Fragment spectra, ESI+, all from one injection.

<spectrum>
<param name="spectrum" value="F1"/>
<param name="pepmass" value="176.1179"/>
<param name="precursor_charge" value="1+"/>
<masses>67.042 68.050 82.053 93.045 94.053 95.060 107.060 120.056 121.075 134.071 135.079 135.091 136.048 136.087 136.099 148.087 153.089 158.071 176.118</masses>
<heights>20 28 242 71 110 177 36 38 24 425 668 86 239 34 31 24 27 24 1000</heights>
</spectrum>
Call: Best ion formula, uncertain: C10H14N3+. It comes off at 11.7 min.
Assigned peaks: 176.118 C10H14N3+ precursor; 136.087 C7H10N3+ (C3H4 lost); 135.091 C8H11N2+ (C2H3N lost); 135.079 C7H9N3+•; 134.071 C7H8N3+ (C3H6 lost); 120.056 C6H6N3+ (C4H8 lost); 107.060 C6H7N2+ (C4H7N lost); 95.060 C5H7N2+ (C5H7N lost); 94.053 C5H6N2+•; 93.045 C5H5N2+ (C5H9N lost); 68.050 C4H6N+ (C6H8N2 lost)

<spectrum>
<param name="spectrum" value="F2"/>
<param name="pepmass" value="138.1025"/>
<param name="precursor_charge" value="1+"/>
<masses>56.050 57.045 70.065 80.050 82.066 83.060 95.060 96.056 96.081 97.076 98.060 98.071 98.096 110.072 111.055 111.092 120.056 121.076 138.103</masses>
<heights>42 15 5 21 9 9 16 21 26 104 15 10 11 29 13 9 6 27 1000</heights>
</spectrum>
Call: Composition C7H12N3+; not identified further. It comes off at 11.7 min.
Assigned peaks: 138.103 C7H12N3+ precursor; 121.076 C7H9N2+ (NH3 lost); 111.092 C6H11N2+ (HCN lost); 110.072 C5H8N3+ (C2H4 lost); 98.096 C6H12N+ (CN2 lost); 98.071 C4H8N3+ (C3H4 lost); 97.076 C5H9N2+ (C2H3N lost); 96.081 C6H10N+ (CH2N2 lost); 96.056 C4H6N3+ (C3H6 lost); 95.060 C5H7N2+ (C2H5N lost); 83.060 C4H7N2+ (C3H5N lost); 82.066 C5H8N+ (C2H4N2 lost); 80.050 C5H6N+ (C2H6N2 lost); 70.065 C4H8N+ (C3H4N2 lost); 57.045 C2H5N2+ (C5H7N lost); 56.050 C3H6N+ (C4H6N2 lost)

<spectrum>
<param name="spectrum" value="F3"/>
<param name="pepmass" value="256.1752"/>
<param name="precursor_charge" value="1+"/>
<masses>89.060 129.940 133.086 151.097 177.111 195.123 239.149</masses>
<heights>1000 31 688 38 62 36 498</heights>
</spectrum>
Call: [M+NH4]+ of C10H22O6: pentaethylene glycol, OCCOCCOCCOCCOCCO. It comes off at 11.7 min.
Possible structures for C10H22O6 [M+NH4]+ (probability): pentaethylene glycol, OCCOCCOCCOCCOCCO, p=0.91; none of these, p=0.09
Assigned peaks: 239.149 C10H23O6+ (NH3 lost); 177.111 C8H17O4+ (piece *CCOCCOCCOCCO); 133.086 C6H13O3+ (piece *CCOCCOCCO); 89.060 C4H9O2+ (piece *CCOCCO)

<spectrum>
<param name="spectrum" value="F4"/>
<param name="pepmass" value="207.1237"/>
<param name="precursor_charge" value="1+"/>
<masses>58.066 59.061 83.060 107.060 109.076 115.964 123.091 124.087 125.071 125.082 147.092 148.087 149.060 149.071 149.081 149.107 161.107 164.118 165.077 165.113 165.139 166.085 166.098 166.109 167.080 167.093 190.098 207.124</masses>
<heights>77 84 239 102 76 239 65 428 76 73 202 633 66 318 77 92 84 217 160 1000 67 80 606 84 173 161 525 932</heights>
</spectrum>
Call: Composition C10H15N4O+; not identified further. It comes off at 11.7 min.
Assigned peaks: 207.124 C10H15N4O+ precursor; 190.098 C10H12N3O+ (NH3 lost); 167.093 C7H11N4O+ (C3H4 lost); 166.098 C8H12N3O+ (C2H3N lost); 165.113 C8H13N4+ (C2H2O lost); 165.077 C7H9N4O+ (C3H6 lost); 164.118 C9H14N3+ (HNCO lost); 149.107 C9H13N2+ (CH2N2O lost); 149.081 C7H9N4+ (C3H6O lost); 149.071 C8H9N2O+ (C2H6N2 lost); 148.087 C8H10N3+ (C2H5NO lost); 147.092 C9H11N2+ (CH4N2O lost); 125.082 C5H9N4+ (C5H6O lost); 125.071 C6H9N2O+ (C4H6N2 lost); 124.087 C6H10N3+ (C4H5NO lost); 123.091 C7H11N2+ (C3H4N2O lost); 109.076 C6H9N2+ (C4H6N2O lost); 107.060 C6H7N2+ (C4H8N2O lost); 83.060 C4H7N2+ (C6H8N2O lost); 59.061 C2H7N2+ (C8H8N2O lost); 58.066 C3H8N+ (C7H7N3O lost)

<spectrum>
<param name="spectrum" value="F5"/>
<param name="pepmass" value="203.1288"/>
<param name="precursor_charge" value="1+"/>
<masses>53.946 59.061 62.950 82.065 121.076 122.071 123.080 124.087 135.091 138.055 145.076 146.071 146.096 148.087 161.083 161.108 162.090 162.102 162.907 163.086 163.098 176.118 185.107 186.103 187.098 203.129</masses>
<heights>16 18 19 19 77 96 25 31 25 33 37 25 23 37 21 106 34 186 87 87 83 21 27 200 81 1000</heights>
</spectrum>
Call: Composition C11H15N4+; not identified further. It comes off at 11.7 min.
Assigned peaks: 203.129 C11H15N4+ precursor; 187.098 C10H11N4+ (CH4 lost); 186.103 C11H12N3+ (NH3 lost); 176.118 C10H14N3+ (HCN lost); 163.098 C8H11N4+ (C3H4 lost); 162.102 C9H12N3+ (C2H3N lost); 162.090 C8H10N4+•; 161.108 C10H13N2+ (CH2N2 lost); 161.083 C8H9N4+ (C3H6 lost); 148.087 C8H10N3+ (C3H5N lost); 146.096 C10H12N+ (CH3N3 lost); 146.071 C8H8N3+ (C3H7N lost); 145.076 C9H9N2+ (C2H6N2 lost); 135.091 C8H11N2+ (C3H4N2 lost); 124.087 C6H10N3+ (C5H5N lost); 122.071 C6H8N3+ (C5H7N lost); 121.076 C7H9N2+ (C4H6N2 lost); 82.065 C5H8N+ (C6H7N3 lost); 59.061 C2H7N2+ (C9H8N2 lost)

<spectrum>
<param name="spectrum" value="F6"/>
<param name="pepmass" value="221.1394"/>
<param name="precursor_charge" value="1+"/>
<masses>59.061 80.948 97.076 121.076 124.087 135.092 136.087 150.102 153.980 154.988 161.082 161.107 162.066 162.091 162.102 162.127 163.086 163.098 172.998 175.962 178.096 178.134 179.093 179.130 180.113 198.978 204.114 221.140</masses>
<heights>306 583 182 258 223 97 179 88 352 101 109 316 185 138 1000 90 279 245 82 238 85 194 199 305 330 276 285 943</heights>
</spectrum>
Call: Composition C11H17N4O+; not identified further. This ion alone may not settle the call. It comes off at 11.8 min.
Assigned peaks: 221.140 C11H17N4O+ precursor; 204.114 C11H14N3O+ (NH3 lost); 180.113 C9H14N3O+ (C2H3N lost); 179.130 C9H15N4+ (C2H2O lost); 179.093 C8H11N4O+ (C3H6 lost); 178.134 C10H16N3+ (HNCO lost); 163.098 C8H11N4+ (C3H6O lost); 163.086 C9H11N2O+ (C2H6N2 lost); 162.102 C9H12N3+ (C2H5NO lost); 162.091 C10H12NO+ (CH5N3 lost); 162.066 C8H8N3O+ (C3H9N lost); 161.107 C10H13N2+ (CH4N2O lost); 161.082 C8H9N4+ (C3H8O lost); 150.102 C8H12N3+ (C3H5NO lost); 136.087 C7H10N3+ (C4H7NO lost); 135.092 C8H11N2+ (C3H6N2O lost); 124.087 C6H10N3+ (C5H7NO lost); 121.076 C7H9N2+ (C4H8N2O lost); 97.076 C5H9N2+ (C6H8N2O lost); 59.061 C2H7N2+ (C9H10N2O lost)

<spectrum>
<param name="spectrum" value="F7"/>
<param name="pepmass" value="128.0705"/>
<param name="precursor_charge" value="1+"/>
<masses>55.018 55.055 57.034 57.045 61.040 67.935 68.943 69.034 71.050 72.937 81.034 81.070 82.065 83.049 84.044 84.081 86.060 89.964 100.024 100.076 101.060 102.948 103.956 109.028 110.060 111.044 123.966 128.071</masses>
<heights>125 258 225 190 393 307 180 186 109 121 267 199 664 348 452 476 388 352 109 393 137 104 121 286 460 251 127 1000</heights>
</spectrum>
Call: Composition C6H10NO2+; not identified further. It comes off at 12.5 min.
Assigned peaks: 128.071 C6H10NO2+ precursor; 111.044 C6H7O2+ (NH3 lost); 110.060 C6H8NO+ (H2O lost); 101.060 C5H9O2+ (HCN lost); 100.076 C5H10NO+ (CO lost); 86.060 C4H8NO+ (C2H2O lost); 84.081 C5H10N+ (CO2 lost); 84.044 C4H6NO+ (C2H4O lost); 83.049 C5H7O+ (CH3NO lost); 82.065 C5H8N+ (CH2O2 lost); 81.034 C5H5O+ (CH5NO lost); 71.050 C4H7O+ (C2H3NO lost); 69.034 C4H5O+ (C2H5NO lost); 57.034 C3H5O+ (C3H5NO lost); 55.055 C4H7+ (C2H3NO2 lost); 55.018 C3H3O+ (C3H7NO lost)

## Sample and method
Sample origin: Homo sapiens
Instrument: Q Exactive
Material: urine
Method: C18 RP-UHPLC, positive mode, Q Exactive
Project: IIN - Seed Urine Data
